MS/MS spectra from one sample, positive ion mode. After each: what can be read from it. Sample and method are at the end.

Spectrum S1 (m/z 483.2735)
83.0853 (60) C6H11+
95.0856 (59) C7H11+
98.9842 (149) H4O4P+
121.1011 (59) C9H13+
155.0104 (101) C3H8O5P+
311.2583 (999) C19H35O3+ (C3H9O6P lost)
447.2511 (44) C22H40O7P+ (2 H2O lost)
Result: C22H44O9P+; most likely C22H43O9P as [M+H]+. No structure assigned. Likely class: Glycerophospholipids. Estimated probability 0.97. RT 698 s.

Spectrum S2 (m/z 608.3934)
69.0696 (82) C5H9+
81.0692 (107) C6H9+
95.0855 (128) C7H11+
97.1007 (134) C7H13+
121.1010 (211) C9H13+
135.1166 (76) C10H15+
139.1113 (195) C9H15O+
237.2219 (68) C16H29O+
467.3727 (999) C28H51O5+ (C2H8NO4P lost)
608.3907 (401) precursor
Result: Composition C30H59NO9P+; not identified further. Estimated probability 0.95. RT 786 s.

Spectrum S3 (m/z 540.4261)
81.0695 (125) C6H9+
95.0855 (36) C7H11+
102.0911 (453) C5H12NO+
123.1166 (365) C9H15+
283.2631 (664) C18H35O2+
340.3210 (667) C21H42NO2+
540.4250 (999) precursor
Result: Composition C31H58NO6+; not identified further. Estimated probability 0.99. RT 915 s.

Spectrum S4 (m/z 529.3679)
72.0440 (84) C3H6NO+
83.0854 (60) C6H11+
95.0850 (87) C7H11+
102.0367 (198) C4H8NS+
132.0477 (166) C5H10NOS+
149.0741 (702) C5H13N2OS+
261.1267 (109)
280.2633 (113) C18H34NO+
399.3040 (999) C22H43N2O2S+ (C6H10O3 lost)
511.3561 (224) C28H51N2O4S+ (H2O lost)
Result: C28H53N2O5S+; most likely C28H52N2O5S as [M+H]+. No structure assigned. Estimated probability 0.97. RT 938 s.
Candidates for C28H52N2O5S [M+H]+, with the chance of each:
  CCCCCCC=CCCCCCCCCC(=O)SCCNC(=O)CCNC(=O)C(O)C(C)(C)CO (in silico) (12%)
  other (88%)

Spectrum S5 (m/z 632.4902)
220.1693 (999) C14H22NO+
304.2271 (46) C19H30NO2+
495.4406 (109) C31H59O4+ (C7H7NO2 lost)
614.4781 (65) C38H64NO5+ (H2O lost)
632.4877 (310) precursor
Result: Level 4: C38H65NO6 | [M+H]+. RT 1206 s.

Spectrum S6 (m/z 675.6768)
83.0857 (84) C6H11+
95.0857 (134) C7H11+
97.1014 (95) C7H13+
109.1013 (103) C8H13+
111.1167 (62) C8H15+
123.1165 (54) C9H15+
268.2634 (69) C17H34NO+
338.3417 (999) C22H44NO+
537.4866 (483)
Result: Composition C44H87N2O2+; not identified further. Estimated probability 0.97. RT 1149 s.

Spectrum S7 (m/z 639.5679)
70.0649 (271) C4H8N+
115.0864 (999) C5H11N2O+
133.0976 (61) C5H13N2O2+
352.2851 (50) C21H38NO3+
366.3008 (41) C22H40NO3+
639.5664 (486) precursor
Result: Composition C38H75N2O5+; not identified further. Estimated probability 1.00. RT 1241 s.

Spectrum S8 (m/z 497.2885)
83.0852 (60) C6H11+
95.0853 (73) C7H11+
98.9841 (167) H4O4P+
109.1009 (41) C8H13+
121.1007 (45) C9H13+
155.0103 (100) C3H8O5P+
325.2733 (999) C20H37O3+ (C3H9O6P lost)
461.2664 (70) C23H42O7P+ (2 H2O lost)
Result: C23H46O9P+; most likely C23H45O9P as [M+H]+. No structure assigned. Estimated probability 0.98. RT 728 s.

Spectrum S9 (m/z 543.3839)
95.0855 (61) C7H11+
102.0369 (132) C4H8NS+
132.0472 (126) C5H10NOS+
149.0740 (535) C5H13N2OS+
261.1266 (99)
265.2530 (77) C18H33O+
294.2792 (87) C19H36NO+
336.2891 (61) C21H38NO2+
413.3189 (999) C23H45N2O2S+ (C6H10O3 lost)
525.3710 (208) C29H53N2O4S+ (H2O lost)
Result: C29H55N2O5S+; most likely C29H54N2O5S as [M+H]+. No structure assigned. Likely class: Fatty Acyls. Estimated probability 0.92. RT 979 s.
Candidates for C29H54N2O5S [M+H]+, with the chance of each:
  CCCCCCCCC=CCCCCCCCC(=O)SCCNC(=O)CCNC(=O)C(O)C(C)(C)CO (in silico) (17%)
  other (83%)

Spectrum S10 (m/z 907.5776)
282.2791 (56) C18H36NO+
313.2740 (914) C19H37O3+
393.2409 (44)
436.2833 (59)
454.2927 (999) C21H45NO7P+
907.5772 (210) precursor
Result: Composition C42H89N2O14P2+; not identified further. Estimated probability 0.99. RT 752 s.

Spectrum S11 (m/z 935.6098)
216.0629 (69) C5H15NO6P+
296.2946 (70) C19H38NO+
327.2890 (999) C20H39O3+
407.2554 (55) C20H40O6P+
450.2977 (57) C22H45NO6P+
468.3076 (892) C22H47NO7P+
935.6061 (209) precursor
Result: Composition C44H93N2O14P2+; not identified further. Estimated probability 0.96. RT 788 s.

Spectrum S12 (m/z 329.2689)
81.0696 (386) C6H9+
83.0852 (299) C6H11+
93.0694 (258) C7H9+
95.0854 (415) C7H11+
97.1007 (229) C7H13+
121.1010 (486) C9H13+
135.1166 (382) C10H15+ (C9H22O4 lost)
219.2107 (488) C16H27+ (C3H10O4 lost)
237.2213 (999) C16H29O+ (C3H8O3 lost)
311.2586 (498) C19H35O3+ (H2O lost)
Result: C19H37O4+; most likely C19H36O4 as [M+H]+. No structure assigned. Estimated probability 0.96. RT 867 s.

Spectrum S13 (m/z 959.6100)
216.0631 (47) C5H15NO6P+
308.2945 (56) C20H38NO+
339.2890 (682) C21H39O3+
462.2980 (44)
480.3080 (999) C23H47NO7P+
481.3112 (236)
959.6063 (150) precursor
Result: Composition C46H93N2O14P2+; not identified further. Estimated probability 0.97. RT 776 s.

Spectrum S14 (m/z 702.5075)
81.0696 (287) C6H9+
95.0851 (460) C7H11+
109.1007 (242) C8H13+
121.1007 (240) C9H13+
135.1165 (261) C10H15+
149.1324 (112) C11H17+
237.2209 (134) C16H29O+
280.2645 (141)
561.4866 (999) C36H65O4+ (C2H8NO4P lost)
702.5054 (400) precursor
Result: phosphatidylethanolamine; PE 33:2; C38H72NO8P; [M+H]+. RT 1418 s.

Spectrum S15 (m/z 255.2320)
69.0695 (469) C5H9+ (C11H22O2 lost)
81.0697 (601) C6H9+ (C10H22O2 lost)
83.0854 (798) C6H11+ (C10H20O2 lost)
93.0697 (560) C7H9+ (C9H22O2 lost)
95.0854 (605) C7H11+ (C9H20O2 lost)
97.1012 (563) C7H13+ (C9H18O2 lost)
107.0853 (471) C8H11+ (C8H20O2 lost)
121.1010 (480) C9H13+ (C7H18O2 lost)
219.2104 (999) C16H27+ (2 H2O lost)
237.2212 (691) C16H29O+ (H2O lost)
Result: Composition C16H31O2+; not identified further. Estimated probability 1.00. RT 934 s.

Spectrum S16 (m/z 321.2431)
81.0695 (107) C6H9+
93.0695 (91) C7H9+
95.0850 (120) C7H11+
109.0644 (758) C7H9O+
110.0674 (49)
121.0650 (48) C8H9O+
123.0800 (43) C8H11O+ (C12H22O2 lost)
165.1274 (97) C11H17O+ (C9H16O2 lost)
289.2162 (90) C19H29O2+ (CH4O lost)
321.2425 (999) precursor
Result: Composition C20H33O3+; not identified further. Estimated probability 1.00. RT 1004 s.

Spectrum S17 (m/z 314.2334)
83.0850 (73) C6H11+
88.0392 (127) C3H6NO2+
95.0857 (62) C7H11+
106.0496 (999) C3H8NO3+
109.1013 (56) C8H13+
121.1011 (81) C9H13+ (C8H19NO4 lost)
135.1166 (50) C10H15+ (C7H17NO4 lost)
191.1790 (54) C14H23+ (C3H9NO4 lost)
209.1906 (64) C14H25O+ (C3H7NO3 lost)
314.2325 (131) precursor
Result: Composition C17H32NO4+; not identified further. Estimated probability 1.00. RT 701 s.

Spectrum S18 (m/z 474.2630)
91.0540 (750) C7H7+
105.0701 (138) C8H9+
117.0700 (124) C9H9+
131.0855 (208) C10H11+
145.1007 (82) C11H13+
216.0621 (71) C5H15NO6P+
302.2471 (224) C20H32NO+ (C3H9O6P lost)
333.2424 (999) C21H33O3+ (C2H8NO4P lost)
456.2514 (210) C23H39NO6P+ (H2O lost)
474.2606 (695) precursor
Result: Lipid: LPE 18:4 (C23H40NO7P, [M+H]+). RT 687 s.

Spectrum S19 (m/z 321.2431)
81.0693 (77) C6H9+
93.0695 (49) C7H9+
95.0853 (72) C7H11+
109.0644 (476) C7H9O+
165.1273 (160) C11H17O+ (C9H16O2 lost)
321.2423 (999) precursor
Result: Composition C20H33O3+; not identified further. Estimated probability 1.00. RT 872 s.

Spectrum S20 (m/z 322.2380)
94.0648 (147) C6H8N+
178.1225 (50) C11H16NO+ (C8H16O2 lost)
220.1696 (999) C14H22NO+ (C5H10O2 lost)
288.2066 (67)
304.2273 (77) C19H30NO2+ (H2O lost)
322.2372 (411) precursor
Result: Composition C19H32NO3+; not identified further. Estimated probability 0.98. RT 766 s.

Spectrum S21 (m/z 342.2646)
88.0388 (112) C3H6NO2+
106.0496 (999) C3H8NO3+
237.2212 (51) C16H29O+ (C3H7NO3 lost)
342.2632 (103) precursor
Result: Composition C19H36NO4+; not identified further. Estimated probability 1.00. RT 784 s.

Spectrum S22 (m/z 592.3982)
71.0851 (102) C5H11+
81.0693 (180) C6H9+
95.0851 (116) C7H11+
109.1009 (59) C8H13+
123.1167 (131) C9H15+
141.1277 (253) C9H17O+
215.1655 (56)
280.2641 (87) C18H34NO+
451.3779 (999) C28H51O4+ (C2H8NO4P lost)
592.3951 (115) precursor
Result: phosphatidylethanolamine; PE 25:1; C30H58NO8P; [M+H]+. RT 972 s.

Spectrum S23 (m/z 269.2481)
81.0697 (394) C6H9+ (C11H24O2 lost)
83.0853 (483) C6H11+ (C11H22O2 lost)
95.0854 (410) C7H11+ (C10H22O2 lost)
97.1009 (367) C7H13+ (C10H20O2 lost)
107.0853 (288) C8H11+ (C9H22O2 lost)
121.1009 (379) C9H13+ (C8H20O2 lost)
135.1170 (366) C10H15+ (C7H18O2 lost)
149.1325 (260)
219.2107 (999) C16H27+ (CH6O2 lost)
237.2212 (790) C16H29O+ (CH4O lost)
Result: Composition C17H33O2+; not identified further. Possibly formed in the source. Estimated probability 1.00. RT 1075 s.

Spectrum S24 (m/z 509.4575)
81.0698 (131) C6H9+
83.0854 (180) C6H11+
95.0853 (143) C7H11+
97.1011 (154) C7H13+
121.1010 (157) C9H13+
135.1170 (174) C10H15+
149.1326 (138) C11H17+
219.2110 (264) C16H27+
237.2215 (999) C16H29O+
255.2322 (523) C16H31O2+
Result: Composition C32H61O4+; not identified further. Estimated probability 0.99. RT 933 s.

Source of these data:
Source: Vibrio
Acquired on: impact II
Medium: agar
Strain: Ofav2-20
Extract: Lyophilized
Project: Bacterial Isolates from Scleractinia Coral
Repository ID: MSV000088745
